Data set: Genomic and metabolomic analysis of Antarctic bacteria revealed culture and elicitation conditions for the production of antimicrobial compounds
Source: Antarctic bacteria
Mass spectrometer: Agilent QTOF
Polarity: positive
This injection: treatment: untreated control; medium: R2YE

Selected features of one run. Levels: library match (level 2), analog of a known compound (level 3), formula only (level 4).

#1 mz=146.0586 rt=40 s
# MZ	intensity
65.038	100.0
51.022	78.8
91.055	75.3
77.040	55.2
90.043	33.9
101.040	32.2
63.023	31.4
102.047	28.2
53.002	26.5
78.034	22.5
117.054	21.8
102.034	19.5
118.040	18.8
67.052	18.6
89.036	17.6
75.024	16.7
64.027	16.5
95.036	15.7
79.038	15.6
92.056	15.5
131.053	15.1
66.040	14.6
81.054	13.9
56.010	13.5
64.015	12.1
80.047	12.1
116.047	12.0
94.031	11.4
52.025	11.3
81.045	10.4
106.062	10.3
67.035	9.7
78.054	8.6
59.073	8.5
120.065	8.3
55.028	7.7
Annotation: Composition C9H8NO+; not identified further. (p = 0.92).
Peak assignments: m/z 51.022 C4H3+ (loss of C5H5NO) | m/z 53.002 C3HO+ (loss of C6H7N) | m/z 63.023 C5H3+ (loss of C4H5NO) | m/z 65.038 C5H5+ (loss of C4H3NO) | m/z 77.040 C6H5+ (loss of C3H3NO) | m/z 78.034 C5H4N+ (loss of C4H4O) | m/z 91.055 C7H7+ (loss of C2HNO) | m/z 101.040 C8H5+ (loss of CH3NO) | m/z 102.034 C7H4N+ (loss of C2H4O)

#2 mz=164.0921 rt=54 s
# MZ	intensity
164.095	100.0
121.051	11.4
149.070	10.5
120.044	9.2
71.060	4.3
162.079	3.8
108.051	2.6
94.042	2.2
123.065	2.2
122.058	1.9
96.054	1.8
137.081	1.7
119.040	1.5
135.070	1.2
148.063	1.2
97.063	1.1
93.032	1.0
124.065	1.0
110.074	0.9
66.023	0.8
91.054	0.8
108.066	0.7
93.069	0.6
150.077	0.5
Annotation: C7H9N5, seen as [M+H]+. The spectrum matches 6-dimethylaminopurine, CN(C)c1ncnc2[nH]cnc12 (MSI level 2). Isomers are not excluded.
Peak assignments: m/z 71.060 C3H7N2+ (loss of C4H3N3) | m/z 96.054 C4H6N3+ (loss of C3H4N2) | m/z 121.051 C5H5N4+ (loss of C2H5N) | m/z 123.065 C5H7N4+ (loss of C2H3N)

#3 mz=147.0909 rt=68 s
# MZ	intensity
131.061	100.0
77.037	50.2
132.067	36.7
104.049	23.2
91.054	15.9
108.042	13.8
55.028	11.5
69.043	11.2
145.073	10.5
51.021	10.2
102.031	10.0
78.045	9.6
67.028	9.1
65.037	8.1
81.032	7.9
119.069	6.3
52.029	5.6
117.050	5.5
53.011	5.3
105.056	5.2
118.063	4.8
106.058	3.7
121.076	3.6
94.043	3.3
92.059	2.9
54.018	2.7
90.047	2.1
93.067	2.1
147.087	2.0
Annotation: Ion formula probably C9H11N2+. (p = 0.80).
Peak assignments: m/z 55.028 C2H3N2+ (loss of C7H8) | m/z 65.037 C5H5+ (loss of C4H6N2) | m/z 67.028 C3H3N2+ (loss of C6H8) | m/z 69.043 C3H5N2+ (loss of C6H6) | m/z 77.037 C6H5+ (loss of C3H6N2) | m/z 91.054 C7H7+ (loss of C2H4N2) | m/z 104.049 C7H6N+ (loss of C2H5N) | m/z 131.061 C8H7N2+ (loss of CH4)

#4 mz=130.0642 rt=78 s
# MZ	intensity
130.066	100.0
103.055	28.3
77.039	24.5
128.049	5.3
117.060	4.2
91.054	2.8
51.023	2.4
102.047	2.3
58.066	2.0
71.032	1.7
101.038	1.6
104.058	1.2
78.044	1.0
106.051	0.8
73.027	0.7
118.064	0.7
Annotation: Composition C9H8N+; not identified further. (p = 1.00).
Peak assignments: m/z 51.023 C4H3+ (loss of C5H5N) | m/z 77.039 C6H5+ (loss of C3H3N) | m/z 91.054 C7H7+ (loss of C2HN) | m/z 101.038 C8H5+ (loss of CH3N) | m/z 103.055 C8H7+ (loss of HCN) | m/z 130.066 precursor

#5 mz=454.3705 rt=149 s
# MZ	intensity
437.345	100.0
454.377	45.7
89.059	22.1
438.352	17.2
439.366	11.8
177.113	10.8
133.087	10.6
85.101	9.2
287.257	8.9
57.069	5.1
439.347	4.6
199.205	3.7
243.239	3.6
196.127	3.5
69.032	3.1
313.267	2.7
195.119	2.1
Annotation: Likely formula C23H48O7 ([M+NH4]+, ion C23H52NO7+). (p = 0.94).
Peak assignments: m/z 57.069 C4H9+ | m/z 85.101 C6H13+ | m/z 89.059 C4H9O2+ | m/z 133.087 C6H13O3+ | m/z 177.113 C8H17O4+ | m/z 437.345 C23H49O7+ (loss of NH3) | m/z 454.377 precursor
Candidates for C23H48O7 [M+NH4]+, with the chance of each: CCCCCCCCCCCOCCOCCOCCOCCOCCOCCO (50%) | something else (50%)

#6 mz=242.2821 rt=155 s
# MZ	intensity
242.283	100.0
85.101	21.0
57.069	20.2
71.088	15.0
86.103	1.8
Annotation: Composition C16H36N+; not identified further. Likely class: Organonitrogen compounds. (p = 1.00).
Peak assignments: m/z 57.069 C4H9+ | m/z 85.101 C6H13+ | m/z 242.283 precursor

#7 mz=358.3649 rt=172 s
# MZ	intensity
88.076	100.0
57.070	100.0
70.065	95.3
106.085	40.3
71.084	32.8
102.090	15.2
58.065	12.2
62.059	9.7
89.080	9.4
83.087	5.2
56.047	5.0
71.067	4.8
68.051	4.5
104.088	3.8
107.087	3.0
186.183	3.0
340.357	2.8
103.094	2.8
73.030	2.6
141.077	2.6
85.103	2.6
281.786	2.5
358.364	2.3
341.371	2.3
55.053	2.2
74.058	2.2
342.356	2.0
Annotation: Composition C22H48NO2+; not identified further. (p = 1.00).
Peak assignments: m/z 57.070 C4H9+ | m/z 71.084 C5H11+ | m/z 358.364 precursor

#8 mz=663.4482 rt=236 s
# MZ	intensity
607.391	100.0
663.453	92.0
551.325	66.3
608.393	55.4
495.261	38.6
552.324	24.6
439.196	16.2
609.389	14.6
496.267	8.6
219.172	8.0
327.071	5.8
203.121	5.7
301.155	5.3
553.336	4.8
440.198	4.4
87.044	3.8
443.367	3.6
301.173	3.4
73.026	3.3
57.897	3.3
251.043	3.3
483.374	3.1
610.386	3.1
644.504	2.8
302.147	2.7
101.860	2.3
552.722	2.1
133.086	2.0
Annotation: C42H63O4P, [M+H]+: Tris(2,4-di-tert-butylphenyl)phosphate or an isomer (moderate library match). CC(C)(C)c1cc(C(C)(C)C)ccc1OP(=O)(Oc1ccc(C(C)(C)C)cc1C(C)(C)C)Oc1ccc(C(C)(C)C)cc1C(C)(C)C.
Peak assignments: m/z 551.325 C34H48O4P+ | m/z 607.391 C38H56O4P+ (loss of C4H8) | m/z 663.453 precursor
